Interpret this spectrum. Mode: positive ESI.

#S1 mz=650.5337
67.054  46 <C5H7+>
69.070  41 <C5H9+>
81.070  55 <C6H9+>
95.085  53 <C7H11+>
109.101  39 <C8H13+>
262.107  37 <C14H16NO4+>
277.216  100 <C18H29O2+>
306.278  73 <C20H36NO+>
308.294  44 <C20H38NO+>
337.273  60 <C21H37O3+>
339.289  65 <C21H39O3+>
351.252  33 <C21H35O4+>
353.268  34 <C21H37O4+>
615.497  99 <C39H67O5+ loss of H2O + NH3>
Annotation: Ion formula C39H72NO6+; adduct and structure open. (p = 0.96). RT 623 s.

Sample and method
Sample origin: Alternaria
Mass spectrometer: Q Exactive
Preparation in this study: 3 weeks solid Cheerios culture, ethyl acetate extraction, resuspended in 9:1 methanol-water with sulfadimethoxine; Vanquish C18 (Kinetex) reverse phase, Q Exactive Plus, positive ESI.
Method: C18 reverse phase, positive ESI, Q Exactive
Time: 3 weeks
Extract: ethyl acetate
Material: fungal culture extract
Title: Chemical and Genetic Fungal Diversity
